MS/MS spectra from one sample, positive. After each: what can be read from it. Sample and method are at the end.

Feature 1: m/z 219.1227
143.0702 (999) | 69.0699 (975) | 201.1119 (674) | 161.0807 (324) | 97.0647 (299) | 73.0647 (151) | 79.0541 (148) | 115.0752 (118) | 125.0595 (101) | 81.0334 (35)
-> Ion C10H19O5+, likely [M+H]+ of C10H18O5; structure open. Class: Hydroxy acids and derivatives. Elutes at 257 s.
Annotated peaks: 69.0699 = C5H9+ (C5H10O5 lost); 73.0647 = C4H9O+ (C6H10O4 lost); 79.0541 = C6H7+ (C4H12O5 lost); 97.0647 = C6H9O+ (C4H10O4 lost); 115.0752 = C6H11O2+ (C4H8O3 lost); 125.0595 = C7H9O2+ (C3H10O3 lost); 143.0702 = C7H11O3+ (C3H8O2 lost); 161.0807 = C7H13O4+ (C3H6O lost); 201.1119 = C10H17O4+ (H2O lost)
Possible structures for C10H18O5 [M+H]+ (probability): 14% 7-(3-hydroxypropoxy)-7-oxoheptanoic acid, O=C(O)CCCCCC(=O)OCCCO (in silico); 3% CC(O)COC(=O)CCCCCC(=O)O (in silico); 83% none of these

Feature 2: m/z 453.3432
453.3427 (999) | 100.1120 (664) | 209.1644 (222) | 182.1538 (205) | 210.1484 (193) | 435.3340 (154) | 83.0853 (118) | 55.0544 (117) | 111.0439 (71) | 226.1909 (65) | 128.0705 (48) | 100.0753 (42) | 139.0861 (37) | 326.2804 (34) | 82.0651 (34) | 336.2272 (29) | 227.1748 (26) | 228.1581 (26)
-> Ion formula C24H45N4O4+; adduct and structure open. Class: Lactams. Elutes at 258 s.
Annotated peaks: 55.0544 = C4H7+; 82.0651 = C5H8N+; 83.0853 = C6H11+; 100.0753 = C5H10NO+; 100.1120 = C6H14N+; 111.0439 = C6H7O2+; 128.0705 = C6H10NO2+; 139.0861 = C7H11N2O+; 182.1538 = C11H20NO+; 209.1644 = C12H21N2O+; 210.1484 = C12H20NO2+; 226.1909 = C12H24N3O+; 326.2804 = C18H36N3O2+ (C6H9NO2 lost); 336.2272 = C18H30N3O3+ (C6H15NO lost); 453.3427 = C24H45N4O4+ (precursor)

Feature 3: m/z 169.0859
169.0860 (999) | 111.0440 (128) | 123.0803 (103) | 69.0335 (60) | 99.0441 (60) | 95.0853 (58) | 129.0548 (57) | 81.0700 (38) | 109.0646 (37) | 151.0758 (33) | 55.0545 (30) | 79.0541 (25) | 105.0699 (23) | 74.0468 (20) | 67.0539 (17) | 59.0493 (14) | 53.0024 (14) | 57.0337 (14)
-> Ion formula C9H13O3+; adduct and structure open. Elutes at 258 s.
Annotated peaks: 53.0024 = C3HO+ (C6H12O2 lost); 55.0545 = C4H7+ (C5H6O3 lost); 57.0337 = C3H5O+ (C6H8O2 lost); 59.0493 = C3H7O+ (C6H6O2 lost); 67.0539 = C5H7+ (C4H6O3 lost); 69.0335 = C4H5O+ (C5H8O2 lost); 79.0541 = C6H7+ (C3H6O3 lost); 81.0700 = C6H9+ (C3H4O3 lost); 95.0853 = C7H11+ (C2H2O3 lost); 99.0441 = C5H7O2+ (C4H6O lost); 105.0699 = C8H9+ (CH2O2 + H2O lost); 109.0646 = C7H9O+ (C2H4O2 lost); 111.0440 = C6H7O2+ (C3H6O lost); 123.0803 = C8H11O+ (CH2O2 lost); 129.0548 = C6H9O3+ (C3H4 lost); 151.0758 = C9H11O2+ (H2O lost); 169.0860 = C9H13O3+ (precursor)

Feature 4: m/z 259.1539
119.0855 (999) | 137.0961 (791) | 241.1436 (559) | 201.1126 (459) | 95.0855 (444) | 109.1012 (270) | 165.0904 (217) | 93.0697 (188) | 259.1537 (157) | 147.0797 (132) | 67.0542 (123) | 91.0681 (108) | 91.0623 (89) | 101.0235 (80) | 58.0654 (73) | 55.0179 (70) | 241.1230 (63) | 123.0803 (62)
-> Ion C13H23O5+, likely [M+H]+ of C13H22O5; structure open. Elutes at 259 s.
Annotated peaks: 55.0179 = C3H3O+; 67.0542 = C5H7+ (C8H16O5 lost); 93.0697 = C7H9+ (C6H14O5 lost); 95.0855 = C7H11+ (C6H12O5 lost); 101.0235 = C4H5O3+ (C9H18O2 lost); 109.1012 = C8H13+ (C5H10O5 lost); 119.0855 = C9H11+ (C4H12O5 lost); 123.0803 = C8H11O+ (C5H12O4 lost); 137.0961 = C9H13O+ (C4H10O4 lost); 147.0797 = C10H11O+ (C3H12O4 lost); 165.0904 = C10H13O2+ (C3H10O3 lost); 201.1126 = C10H17O4+ (C3H6O lost); 241.1436 = C13H21O4+ (H2O lost); 259.1537 = C13H23O5+ (precursor)
Possible structures for C13H22O5 [M+H]+ (probability): 11% O=C(CC(C(=O)O)C1CCCCC1)OCCCO (in silico); 7% O=C(O)CCCCCCC=CC(=O)OCCCO (in silico); 82% none of these

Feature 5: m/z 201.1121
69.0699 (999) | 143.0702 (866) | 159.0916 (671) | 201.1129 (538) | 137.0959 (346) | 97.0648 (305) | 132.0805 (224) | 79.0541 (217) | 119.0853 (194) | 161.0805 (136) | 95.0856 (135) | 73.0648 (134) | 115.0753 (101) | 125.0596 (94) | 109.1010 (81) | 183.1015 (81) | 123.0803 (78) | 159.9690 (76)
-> Ion formula C10H17O4+; adduct and structure open. May be an in-source fragment. Elutes at 259 s.
Annotated peaks: 69.0699 = C5H9+ (C5H8O4 lost); 73.0648 = C4H9O+ (C6H8O3 lost); 79.0541 = C6H7+ (C4H10O4 lost); 95.0856 = C7H11+ (C3H6O4 lost); 97.0648 = C6H9O+ (C4H8O3 lost); 109.1010 = C8H13+ (C2H4O4 lost); 115.0753 = C6H11O2+ (C4H6O2 lost); 119.0853 = C9H11+ (CH6O4 lost); 123.0803 = C8H11O+ (C2H6O3 lost); 125.0596 = C7H9O2+ (C3H8O2 lost); 137.0959 = C9H13O+ (CH2O2 + H2O lost); 143.0702 = C7H11O3+ (C3H6O lost); 161.0805 = C7H13O4+ (C3H4 lost); 183.1015 = C10H15O3+ (H2O lost); 201.1129 = C10H17O4+ (precursor)

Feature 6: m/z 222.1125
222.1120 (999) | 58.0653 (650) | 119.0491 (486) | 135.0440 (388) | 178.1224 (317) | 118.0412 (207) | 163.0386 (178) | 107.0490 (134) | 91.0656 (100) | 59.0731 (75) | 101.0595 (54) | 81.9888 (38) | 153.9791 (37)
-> Ion formula C12H16NO3+; adduct and structure open. Elutes at 259 s.
Annotated peaks: 58.0653 = C3H8N+ (C9H8O3 lost); 101.0595 = C5H9O2+ (C7H7NO lost); 107.0490 = C7H7O+ (C5H9NO2 lost); 118.0412 = C8H6O+•; 119.0491 = C8H7O+ (C4H9NO2 lost); 135.0440 = C8H7O2+ (C4H9NO lost); 163.0386 = C9H7O3+ (C3H9N lost); 178.1224 = C11H16NO+ (CO2 lost); 222.1120 = C12H16NO3+ (precursor)

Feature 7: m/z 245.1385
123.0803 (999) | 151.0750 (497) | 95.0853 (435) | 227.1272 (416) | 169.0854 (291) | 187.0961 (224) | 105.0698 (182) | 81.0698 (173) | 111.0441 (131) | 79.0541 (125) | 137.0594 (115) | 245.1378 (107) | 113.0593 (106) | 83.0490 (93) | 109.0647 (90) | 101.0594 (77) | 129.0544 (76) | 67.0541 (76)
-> Ion C12H21O5+, likely [M+H]+ of C12H20O5; structure open. Elutes at 260 s.
Annotated peaks: 67.0541 = C5H7+ (C7H14O5 lost); 79.0541 = C6H7+ (C6H14O5 lost); 81.0698 = C6H9+ (C6H12O5 lost); 83.0490 = C5H7O+ (C7H14O4 lost); 95.0853 = C7H11+ (C5H10O5 lost); 101.0594 = C5H9O2+ (C7H12O3 lost); 105.0698 = C8H9+ (C4H12O5 lost); 109.0647 = C7H9O+ (C5H12O4 lost); 111.0441 = C6H7O2+ (C6H14O3 lost); 113.0593 = C6H9O2+ (C6H12O3 lost); 123.0803 = C8H11O+ (C4H10O4 lost); 129.0544 = C6H9O3+ (C6H12O2 lost); 151.0750 = C9H11O2+ (C3H10O3 lost); 169.0854 = C9H13O3+ (C3H8O2 lost); 187.0961 = C9H15O4+ (C3H6O lost); 227.1272 = C12H19O4+ (H2O lost); 245.1378 = C12H21O5+ (precursor)

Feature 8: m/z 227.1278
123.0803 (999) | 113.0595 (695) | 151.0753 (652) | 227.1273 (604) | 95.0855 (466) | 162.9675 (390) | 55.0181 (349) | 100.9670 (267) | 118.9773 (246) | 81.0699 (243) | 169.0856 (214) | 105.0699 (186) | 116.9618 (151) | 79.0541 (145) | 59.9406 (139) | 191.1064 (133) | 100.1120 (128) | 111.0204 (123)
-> Ion formula C12H19O4+; adduct and structure open. May be an in-source fragment. Elutes at 261 s.
Annotated peaks: 55.0181 = C3H3O+ (C9H16O3 lost); 79.0541 = C6H7+ (C6H12O4 lost); 81.0699 = C6H9+ (C6H10O4 lost); 95.0855 = C7H11+ (C5H8O4 lost); 105.0699 = C8H9+ (C4H10O4 lost); 113.0595 = C6H9O2+ (C6H10O2 lost); 123.0803 = C8H11O+ (C4H8O3 lost); 151.0753 = C9H11O2+ (C3H8O2 lost); 169.0856 = C9H13O3+ (C3H6O lost); 191.1064 = C12H15O2+ (2 H2O lost); 227.1273 = C12H19O4+ (precursor)

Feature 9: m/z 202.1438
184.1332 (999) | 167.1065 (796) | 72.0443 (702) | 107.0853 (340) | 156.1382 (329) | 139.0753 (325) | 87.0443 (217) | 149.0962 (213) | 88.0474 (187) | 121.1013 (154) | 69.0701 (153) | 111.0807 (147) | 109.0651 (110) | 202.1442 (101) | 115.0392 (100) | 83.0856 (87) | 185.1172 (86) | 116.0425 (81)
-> Ion formula C10H20NO3+; adduct and structure open. Elutes at 261 s.
Annotated peaks: 69.0701 = C5H9+ (C5H11NO3 lost); 72.0443 = C3H6NO+ (C7H14O2 lost); 83.0856 = C6H11+ (C4H9NO3 lost); 87.0443 = C4H7O2+ (C6H13NO lost); 107.0853 = C8H11+ (C2H9NO3 lost); 109.0651 = C7H9O+ (C3H11NO2 lost); 111.0807 = C7H11O+ (C3H9NO2 lost); 115.0392 = C5H7O3+ (C5H13N lost); 121.1013 = C9H13+ (CH7NO3 lost); 139.0753 = C8H11O2+ (C2H9NO lost); 149.0962 = C10H13O+ (2 H2O + NH3 lost); 156.1382 = C9H18NO+ (CH2O2 lost); 167.1065 = C10H15O2+ (H2O + NH3 lost); 184.1332 = C10H18NO2+ (H2O lost); 185.1172 = C10H17O3+ (NH3 lost); 202.1442 = C10H20NO3+ (precursor)

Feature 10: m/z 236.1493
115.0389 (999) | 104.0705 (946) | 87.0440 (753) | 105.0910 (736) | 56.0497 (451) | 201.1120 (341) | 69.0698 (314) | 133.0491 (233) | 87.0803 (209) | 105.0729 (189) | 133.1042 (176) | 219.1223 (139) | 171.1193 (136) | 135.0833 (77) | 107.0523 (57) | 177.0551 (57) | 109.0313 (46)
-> Ion formula C10H22NO5+; adduct and structure open. Class: Hydroxy acids and derivatives. Elutes at 261 s.
Annotated peaks: 69.0698 = C5H9+ (C5H13NO5 lost); 87.0440 = C4H7O2+ (C6H15NO3 lost); 87.0803 = C5H11O+ (C5H11NO4 lost); 105.0910 = C5H13O2+ (C5H9NO3 lost); 115.0389 = C5H7O3+ (C5H15NO2 lost); 133.0491 = C5H9O4+ (C5H13NO lost); 201.1120 = C10H17O4+ (H2O + NH3 lost); 219.1223 = C10H19O5+ (NH3 lost)

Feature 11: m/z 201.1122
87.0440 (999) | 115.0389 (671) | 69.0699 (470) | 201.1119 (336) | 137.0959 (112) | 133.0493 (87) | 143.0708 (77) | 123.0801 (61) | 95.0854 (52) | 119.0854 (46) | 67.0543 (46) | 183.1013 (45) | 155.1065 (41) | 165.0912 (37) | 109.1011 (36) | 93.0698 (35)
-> Ion formula C10H17O4+; adduct and structure open. May be an in-source fragment. Elutes at 263 s.
Annotated peaks: 67.0543 = C5H7+ (C5H10O4 lost); 69.0699 = C5H9+ (C5H8O4 lost); 87.0440 = C4H7O2+ (C6H10O2 lost); 95.0854 = C7H11+ (C3H6O4 lost); 115.0389 = C5H7O3+ (C5H10O lost); 119.0854 = C9H11+ (CH6O4 lost); 123.0801 = C8H11O+ (C2H6O3 lost); 133.0493 = C5H9O4+ (C5H8 lost); 137.0959 = C9H13O+ (CH2O2 + H2O lost); 143.0708 = C7H11O3+ (C3H6O lost); 155.1065 = C9H15O2+ (CH2O2 lost); 183.1013 = C10H15O3+ (H2O lost); 201.1119 = C10H17O4+ (precursor)

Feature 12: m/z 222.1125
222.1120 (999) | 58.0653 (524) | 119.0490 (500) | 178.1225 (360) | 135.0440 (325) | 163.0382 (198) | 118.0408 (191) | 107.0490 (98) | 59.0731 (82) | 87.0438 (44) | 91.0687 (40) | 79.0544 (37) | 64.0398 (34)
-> Ion formula C12H16NO3+; adduct and structure open. Elutes at 263 s.
Annotated peaks: 58.0653 = C3H8N+ (C9H8O3 lost); 64.0398 = CH6NO2+ (C11H10O lost); 79.0544 = C6H7+ (C6H9NO3 lost); 87.0438 = C4H7O2+ (C8H9NO lost); 107.0490 = C7H7O+ (C5H9NO2 lost); 118.0408 = C8H6O+•; 119.0490 = C8H7O+ (C4H9NO2 lost); 135.0440 = C8H7O2+ (C4H9NO lost); 163.0382 = C9H7O3+ (C3H9N lost); 178.1225 = C11H16NO+ (CO2 lost); 222.1120 = C12H16NO3+ (precursor)

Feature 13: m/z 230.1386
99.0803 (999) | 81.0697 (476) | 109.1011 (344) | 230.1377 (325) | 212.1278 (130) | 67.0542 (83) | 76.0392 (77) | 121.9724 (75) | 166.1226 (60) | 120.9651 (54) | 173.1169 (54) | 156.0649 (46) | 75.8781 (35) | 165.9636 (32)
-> Ion formula C11H20NO4+; adduct and structure open. Class: Carboxylic acids and derivatives. Elutes at 266 s.
Annotated peaks: 67.0542 = C5H7+ (C6H13NO4 lost); 76.0392 = C2H6NO2+ (C9H14O2 lost); 81.0697 = C6H9+ (C5H11NO4 lost); 99.0803 = C6H11O+ (C5H9NO3 lost); 109.1011 = C8H13+ (C3H7NO4 lost); 156.0649 = C7H10NO3+ (C4H10O lost); 166.1226 = C10H16NO+ (CH2O2 + H2O lost); 173.1169 = C9H17O3+ (C2H3NO lost); 212.1278 = C11H18NO3+ (H2O lost); 230.1377 = C11H20NO4+ (precursor)

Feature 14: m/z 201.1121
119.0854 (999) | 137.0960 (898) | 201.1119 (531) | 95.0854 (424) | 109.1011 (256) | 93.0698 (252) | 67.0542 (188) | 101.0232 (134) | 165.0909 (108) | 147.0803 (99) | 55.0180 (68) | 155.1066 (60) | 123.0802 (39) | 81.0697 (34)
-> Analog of Azelaic acid (O=C(O)CCCCCCCC(=O)O); mass difference +12.0000, +C. Formula C10H16O4, [M+H]+. Treat the relationship as a lead only. Elutes at 267 s.
Annotated peaks: 55.0180 = C3H3O+ (C7H14O3 lost); 67.0542 = C5H7+ (C5H10O4 lost); 81.0697 = C6H9+ (C4H8O4 lost); 93.0698 = C7H9+ (C3H8O4 lost); 95.0854 = C7H11+ (C3H6O4 lost); 109.1011 = C8H13+ (C2H4O4 lost); 119.0854 = C9H11+ (CH6O4 lost); 123.0802 = C8H11O+ (C2H6O3 lost); 137.0960 = C9H13O+ (CH2O2 + H2O lost); 147.0803 = C10H11O+ (3 H2O lost); 155.1066 = C9H15O2+ (CH2O2 lost); 165.0909 = C10H13O2+ (2 H2O lost); 201.1119 = C10H17O4+ (precursor)

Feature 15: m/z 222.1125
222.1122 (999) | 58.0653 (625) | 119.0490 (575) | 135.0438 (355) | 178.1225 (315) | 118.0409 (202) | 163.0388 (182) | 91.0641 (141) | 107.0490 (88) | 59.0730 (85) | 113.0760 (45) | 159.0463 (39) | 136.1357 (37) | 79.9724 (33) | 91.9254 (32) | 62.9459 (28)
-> Ion formula C12H16NO3+; adduct and structure open. Elutes at 267 s.
Annotated peaks: 58.0653 = C3H8N+ (C9H8O3 lost); 107.0490 = C7H7O+ (C5H9NO2 lost); 118.0409 = C8H6O+•; 119.0490 = C8H7O+ (C4H9NO2 lost); 135.0438 = C8H7O2+ (C4H9NO lost); 163.0388 = C9H7O3+ (C3H9N lost); 178.1225 = C11H16NO+ (CO2 lost); 222.1122 = C12H16NO3+ (precursor)

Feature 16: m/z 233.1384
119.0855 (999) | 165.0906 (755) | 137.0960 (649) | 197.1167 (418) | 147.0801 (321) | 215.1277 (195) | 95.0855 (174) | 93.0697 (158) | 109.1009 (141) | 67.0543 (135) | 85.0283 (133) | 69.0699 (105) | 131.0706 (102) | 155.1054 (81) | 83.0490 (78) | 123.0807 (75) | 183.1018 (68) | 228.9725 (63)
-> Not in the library, but it fragments like Hydroxysebacic acid (O=C(O)CCCCCCC(O)CC(=O)O) offset by +14.0157 = +CH2. Formula C11H20O5, [M+H]+. Likely change: one more CH2 (methylated form or homolog). The link is tentative. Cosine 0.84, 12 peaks. Elutes at 268 s.
Annotated peaks: 67.0543 = C5H7+ (C6H14O5 lost); 83.0490 = C5H7O+ (C6H14O4 lost); 93.0697 = C7H9+ (C4H12O5 lost); 95.0855 = C7H11+ (C4H10O5 lost); 109.1009 = C8H13+ (C3H8O5 lost); 119.0855 = C9H11+ (C2H10O5 lost); 123.0807 = C8H11O+ (C3H10O4 lost); 137.0960 = C9H13O+ (C2H8O4 lost); 147.0801 = C10H11O+ (CH10O4 lost); 165.0906 = C10H13O2+ (CH8O3 lost); 183.1018 = C10H15O3+ (CH6O2 lost); 197.1167 = C11H17O3+ (2 H2O lost); 215.1277 = C11H19O4+ (H2O lost)

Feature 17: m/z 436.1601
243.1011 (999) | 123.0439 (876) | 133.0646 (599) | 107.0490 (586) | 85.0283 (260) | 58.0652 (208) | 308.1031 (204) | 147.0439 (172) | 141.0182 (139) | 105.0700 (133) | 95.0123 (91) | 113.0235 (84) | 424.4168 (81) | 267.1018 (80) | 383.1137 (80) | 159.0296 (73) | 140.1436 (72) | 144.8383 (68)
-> Ion formula C21H26NO9+; adduct and structure open. Class: Isoflavonoids. Elutes at 269 s.
Annotated peaks: 85.0283 = C4H5O2+; 95.0123 = C5H3O2+; 105.0700 = C8H9+; 107.0490 = C7H7O+; 113.0235 = C5H5O3+; 123.0439 = C7H7O2+; 133.0646 = C9H9O+; 141.0182 = C6H5O4+; 147.0439 = C9H7O2+; 159.0296 = C6H7O5+; 243.1011 = C15H15O3+ (C6H11NO6 lost); 267.1018 = C17H15O3+ (C4H11NO6 lost); 308.1031 = C19H16O4+•

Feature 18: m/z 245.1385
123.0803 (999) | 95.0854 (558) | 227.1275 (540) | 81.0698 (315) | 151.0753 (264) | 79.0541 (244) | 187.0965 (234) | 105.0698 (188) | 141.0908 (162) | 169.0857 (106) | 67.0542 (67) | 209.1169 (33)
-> Ion C12H21O5+, likely [M+H]+ of C12H20O5; structure open. Elutes at 270 s.
Annotated peaks: 67.0542 = C5H7+ (C7H14O5 lost); 79.0541 = C6H7+ (C6H14O5 lost); 81.0698 = C6H9+ (C6H12O5 lost); 95.0854 = C7H11+ (C5H10O5 lost); 105.0698 = C8H9+ (C4H12O5 lost); 123.0803 = C8H11O+ (C4H10O4 lost); 141.0908 = C8H13O2+ (C4H8O3 lost); 151.0753 = C9H11O2+ (C3H10O3 lost); 169.0857 = C9H13O3+ (C3H8O2 lost); 187.0965 = C9H15O4+ (C3H6O lost); 227.1275 = C12H19O4+ (H2O lost)

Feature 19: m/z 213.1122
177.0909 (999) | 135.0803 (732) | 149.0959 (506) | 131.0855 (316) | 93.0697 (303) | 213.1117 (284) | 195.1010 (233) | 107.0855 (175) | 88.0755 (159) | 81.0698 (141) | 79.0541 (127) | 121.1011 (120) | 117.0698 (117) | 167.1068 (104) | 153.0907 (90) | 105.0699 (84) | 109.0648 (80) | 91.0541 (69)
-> Ion formula C11H17O4+; adduct and structure open. Elutes at 273 s.
Annotated peaks: 79.0541 = C6H7+ (C5H10O4 lost); 81.0698 = C6H9+ (C5H8O4 lost); 91.0541 = C7H7+ (C4H10O4 lost); 93.0697 = C7H9+ (C4H8O4 lost); 105.0699 = C8H9+ (C3H8O4 lost); 107.0855 = C8H11+ (C3H6O4 lost); 109.0648 = C7H9O+ (C4H8O3 lost); 117.0698 = C9H9+ (C2H8O4 lost); 121.1011 = C9H13+ (C2H4O4 lost); 131.0855 = C10H11+ (CH6O4 lost); 135.0803 = C9H11O+ (C2H6O3 lost); 149.0959 = C10H13O+ (CH2O2 + H2O lost); 153.0907 = C9H13O2+ (C2H4O2 lost); 167.1068 = C10H15O2+ (CH2O2 lost); 177.0909 = C11H13O2+ (2 H2O lost); 195.1010 = C11H15O3+ (H2O lost); 213.1117 = C11H17O4+ (precursor)

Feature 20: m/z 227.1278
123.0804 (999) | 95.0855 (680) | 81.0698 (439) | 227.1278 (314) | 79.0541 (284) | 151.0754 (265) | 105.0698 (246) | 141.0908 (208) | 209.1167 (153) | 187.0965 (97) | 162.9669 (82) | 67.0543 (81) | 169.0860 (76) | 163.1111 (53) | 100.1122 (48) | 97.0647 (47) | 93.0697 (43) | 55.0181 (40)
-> Ion formula C12H19O4+; adduct and structure open. Elutes at 274 s.
Annotated peaks: 55.0181 = C3H3O+ (C9H16O3 lost); 67.0543 = C5H7+ (C7H12O4 lost); 79.0541 = C6H7+ (C6H12O4 lost); 81.0698 = C6H9+ (C6H10O4 lost); 93.0697 = C7H9+ (C5H10O4 lost); 95.0855 = C7H11+ (C5H8O4 lost); 97.0647 = C6H9O+ (C6H10O3 lost); 105.0698 = C8H9+ (C4H10O4 lost); 123.0804 = C8H11O+ (C4H8O3 lost); 141.0908 = C8H13O2+ (C4H6O2 lost); 151.0754 = C9H11O2+ (C3H8O2 lost); 163.1111 = C11H15O+ (CH2O2 + H2O lost); 169.0860 = C9H13O3+ (C3H6O lost); 187.0965 = C9H15O4+ (C3H4 lost); 209.1167 = C12H17O3+ (H2O lost); 227.1278 = C12H19O4+ (precursor)

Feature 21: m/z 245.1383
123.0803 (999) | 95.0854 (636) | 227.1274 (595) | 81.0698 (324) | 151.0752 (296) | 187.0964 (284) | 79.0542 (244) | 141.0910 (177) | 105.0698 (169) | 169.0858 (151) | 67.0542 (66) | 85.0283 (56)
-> Ion C12H21O5+, likely [M+H]+ of C12H20O5; structure open. Elutes at 274 s.
Annotated peaks: 67.0542 = C5H7+ (C7H14O5 lost); 79.0542 = C6H7+ (C6H14O5 lost); 81.0698 = C6H9+ (C6H12O5 lost); 85.0283 = C4H5O2+ (C8H16O3 lost); 95.0854 = C7H11+ (C5H10O5 lost); 105.0698 = C8H9+ (C4H12O5 lost); 123.0803 = C8H11O+ (C4H10O4 lost); 141.0910 = C8H13O2+ (C4H8O3 lost); 151.0752 = C9H11O2+ (C3H10O3 lost); 169.0858 = C9H13O3+ (C3H8O2 lost); 187.0964 = C9H15O4+ (C3H6O lost); 227.1274 = C12H19O4+ (H2O lost)

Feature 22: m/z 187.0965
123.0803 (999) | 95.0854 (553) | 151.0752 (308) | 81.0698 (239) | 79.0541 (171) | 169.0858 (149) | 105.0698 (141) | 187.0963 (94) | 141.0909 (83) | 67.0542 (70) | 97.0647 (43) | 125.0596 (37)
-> Ion formula C9H15O4+; adduct and structure open. Elutes at 275 s.
Annotated peaks: 67.0542 = C5H7+ (C4H8O4 lost); 79.0541 = C6H7+ (C3H8O4 lost); 81.0698 = C6H9+ (C3H6O4 lost); 95.0854 = C7H11+ (C2H4O4 lost); 97.0647 = C6H9O+ (C3H6O3 lost); 105.0698 = C8H9+ (CH6O4 lost); 123.0803 = C8H11O+ (CH2O2 + H2O lost); 141.0909 = C8H13O2+ (CH2O2 lost); 151.0752 = C9H11O2+ (2 H2O lost); 169.0858 = C9H13O3+ (H2O lost); 187.0963 = C9H15O4+ (precursor)

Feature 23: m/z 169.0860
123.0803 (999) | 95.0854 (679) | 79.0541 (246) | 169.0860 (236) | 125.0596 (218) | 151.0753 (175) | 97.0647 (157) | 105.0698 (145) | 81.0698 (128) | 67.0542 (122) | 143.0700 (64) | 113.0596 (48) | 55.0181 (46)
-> Ion formula C9H13O3+; adduct and structure open. Elutes at 275 s.
Annotated peaks: 55.0181 = C3H3O+ (C6H10O2 lost); 67.0542 = C5H7+ (C4H6O3 lost); 79.0541 = C6H7+ (C3H6O3 lost); 81.0698 = C6H9+ (C3H4O3 lost); 95.0854 = C7H11+ (C2H2O3 lost); 97.0647 = C6H9O+ (C3H4O2 lost); 105.0698 = C8H9+ (CH2O2 + H2O lost); 113.0596 = C6H9O2+ (C3H4O lost); 123.0803 = C8H11O+ (CH2O2 lost); 125.0596 = C7H9O2+ (C2H4O lost); 143.0700 = C7H11O3+ (C2H2 lost); 151.0753 = C9H11O2+ (H2O lost); 169.0860 = C9H13O3+ (precursor)

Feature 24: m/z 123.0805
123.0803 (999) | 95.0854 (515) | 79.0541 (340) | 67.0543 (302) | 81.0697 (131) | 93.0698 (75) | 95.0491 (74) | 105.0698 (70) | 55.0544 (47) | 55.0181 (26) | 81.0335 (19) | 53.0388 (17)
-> Ion formula C8H11O+; adduct and structure open. Possibly an in-source product of scan 20. Elutes at 276 s.
Annotated peaks: 55.0181 = C3H3O+ (C5H8 lost); 55.0544 = C4H7+ (C4H4O lost); 67.0543 = C5H7+ (C3H4O lost); 79.0541 = C6H7+ (C2H4O lost); 81.0697 = C6H9+ (C2H2O lost); 93.0698 = C7H9+ (CH2O lost); 95.0491 = C6H7O+ (C2H4 lost); 95.0854 = C7H11+ (CO lost); 105.0698 = C8H9+ (H2O lost); 123.0803 = C8H11O+ (precursor)

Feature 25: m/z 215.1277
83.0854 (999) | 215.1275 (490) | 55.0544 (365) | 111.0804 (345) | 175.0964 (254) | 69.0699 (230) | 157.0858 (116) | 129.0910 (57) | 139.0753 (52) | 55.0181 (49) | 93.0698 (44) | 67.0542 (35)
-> Ion formula C11H19O4+; adduct and structure open. Elutes at 276 s.
Annotated peaks: 55.0181 = C3H3O+ (C8H16O3 lost); 55.0544 = C4H7+ (C7H12O4 lost); 69.0699 = C5H9+ (C6H10O4 lost); 83.0854 = C6H11+ (C5H8O4 lost); 93.0698 = C7H9+ (C4H10O4 lost); 111.0804 = C7H11O+ (C4H8O3 lost); 129.0910 = C7H13O2+ (C4H6O2 lost); 139.0753 = C8H11O2+ (C3H8O2 lost); 157.0858 = C8H13O3+ (C3H6O lost); 175.0964 = C8H15O4+ (C3H4 lost); 215.1275 = C11H19O4+ (precursor)

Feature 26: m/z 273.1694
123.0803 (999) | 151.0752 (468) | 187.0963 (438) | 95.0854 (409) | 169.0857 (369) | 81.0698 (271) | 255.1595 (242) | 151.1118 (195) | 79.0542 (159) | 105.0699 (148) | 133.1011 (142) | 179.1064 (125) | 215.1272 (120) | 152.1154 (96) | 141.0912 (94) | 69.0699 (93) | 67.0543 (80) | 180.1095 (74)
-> Ion formula C14H25O5+; adduct and structure open. Elutes at 278 s.
Annotated peaks: 67.0543 = C5H7+; 69.0699 = C5H9+; 79.0542 = C6H7+ (C8H18O5 lost); 81.0698 = C6H9+ (C8H16O5 lost); 95.0854 = C7H11+ (C7H14O5 lost); 105.0699 = C8H9+ (C6H16O5 lost); 123.0803 = C8H11O+ (C6H14O4 lost); 133.1011 = C10H13+ (C4H12O5 lost); 141.0912 = C8H13O2+ (C6H12O3 lost); 151.1118 = C10H15O+ (C4H10O4 lost); 169.0857 = C9H13O3+ (C5H12O2 lost); 179.1064 = C11H15O2+ (C3H10O3 lost); 187.0963 = C9H15O4+ (C5H10O lost); 215.1272 = C11H19O4+ (C3H6O lost); 255.1595 = C14H23O4+ (H2O lost)

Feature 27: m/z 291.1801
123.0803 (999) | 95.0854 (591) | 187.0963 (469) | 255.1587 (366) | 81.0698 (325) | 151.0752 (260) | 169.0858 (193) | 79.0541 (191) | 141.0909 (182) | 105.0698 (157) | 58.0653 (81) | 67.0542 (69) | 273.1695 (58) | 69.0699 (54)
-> Ion C14H27O6+, likely [M+H]+ of C14H26O6; structure open. Elutes at 279 s.
Annotated peaks: 67.0542 = C5H7+; 69.0699 = C5H9+; 79.0541 = C6H7+; 81.0698 = C6H9+; 95.0854 = C7H11+ (C7H16O6 lost); 105.0698 = C8H9+ (C6H18O6 lost); 123.0803 = C8H11O+ (C6H16O5 lost); 141.0909 = C8H13O2+ (C6H14O4 lost); 151.0752 = C9H11O2+ (C5H16O4 lost); 187.0963 = C9H15O4+ (C5H12O2 lost); 255.1587 = C14H23O4+ (2 H2O lost); 273.1695 = C14H25O5+ (H2O lost)

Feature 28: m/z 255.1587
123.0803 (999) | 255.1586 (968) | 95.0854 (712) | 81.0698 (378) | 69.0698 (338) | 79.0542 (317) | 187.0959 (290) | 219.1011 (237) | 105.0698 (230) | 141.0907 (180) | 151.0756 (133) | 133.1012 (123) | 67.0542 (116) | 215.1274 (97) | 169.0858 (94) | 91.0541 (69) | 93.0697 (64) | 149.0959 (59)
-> Ion formula C14H23O4+; adduct and structure open. Elutes at 280 s.
Annotated peaks: 67.0542 = C5H7+ (C9H16O4 lost); 69.0698 = C5H9+ (C9H14O4 lost); 79.0542 = C6H7+ (C8H16O4 lost); 81.0698 = C6H9+ (C8H14O4 lost); 91.0541 = C7H7+ (C7H16O4 lost); 93.0697 = C7H9+ (C7H14O4 lost); 95.0854 = C7H11+ (C7H12O4 lost); 105.0698 = C8H9+ (C6H14O4 lost); 123.0803 = C8H11O+ (C6H12O3 lost); 133.1012 = C10H13+ (C4H10O4 lost); 141.0907 = C8H13O2+ (C6H10O2 lost); 149.0959 = C10H13O+ (C4H10O3 lost); 151.0756 = C9H11O2+ (C5H12O2 lost); 169.0858 = C9H13O3+ (C5H10O lost); 187.0959 = C9H15O4+ (C5H8 lost); 215.1274 = C11H19O4+ (C3H4 lost); 255.1586 = C14H23O4+ (precursor)

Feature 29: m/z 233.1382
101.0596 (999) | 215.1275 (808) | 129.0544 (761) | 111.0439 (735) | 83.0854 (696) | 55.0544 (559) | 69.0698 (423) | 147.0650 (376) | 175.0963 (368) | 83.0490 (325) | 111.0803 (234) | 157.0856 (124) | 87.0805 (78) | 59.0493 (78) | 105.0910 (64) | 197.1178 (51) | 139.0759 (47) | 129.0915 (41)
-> Ion C11H21O5+, likely [M+H]+ of C11H20O5; structure open. Class: Hydroxy acids and derivatives. Elutes at 280 s.
Annotated peaks: 55.0544 = C4H7+ (C7H14O5 lost); 59.0493 = C3H7O+ (C8H14O4 lost); 69.0698 = C5H9+ (C6H12O5 lost); 83.0490 = C5H7O+ (C6H14O4 lost); 83.0854 = C6H11+ (C5H10O5 lost); 87.0805 = C5H11O+ (C6H10O4 lost); 101.0596 = C5H9O2+ (C6H12O3 lost); 105.0910 = C5H13O2+ (C6H8O3 lost); 111.0439 = C6H7O2+ (C5H14O3 lost); 111.0803 = C7H11O+ (C4H10O4 lost); 129.0544 = C6H9O3+ (C5H12O2 lost); 129.0915 = C7H13O2+ (C4H8O3 lost); 139.0759 = C8H11O2+ (C3H10O3 lost); 147.0650 = C6H11O4+ (C5H10O lost); 157.0856 = C8H13O3+ (C3H8O2 lost); 175.0963 = C8H15O4+ (C3H6O lost); 197.1178 = C11H17O3+ (2 H2O lost); 215.1275 = C11H19O4+ (H2O lost)
Possible structures for C11H20O5 [M+H]+ (probability): 50% neopentyl glycol adipate, CC(C)(CO)COC(=O)CCCCC(=O)O; 4% 6-(3-hydroxypentoxy)-6-oxohexanoic acid, CCC(O)CCOC(=O)CCCCC(=O)O; 46% none of these

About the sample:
Species: Mus musculus
Instrument: Q Exactive
Study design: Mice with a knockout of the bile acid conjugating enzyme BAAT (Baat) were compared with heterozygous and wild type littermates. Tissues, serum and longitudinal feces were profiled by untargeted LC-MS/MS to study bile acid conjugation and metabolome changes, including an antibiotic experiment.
Extract: 70% methanol
Genotype: Baat knockout
Material: blood serum
Data set: BAAT knockout mouse metabolome
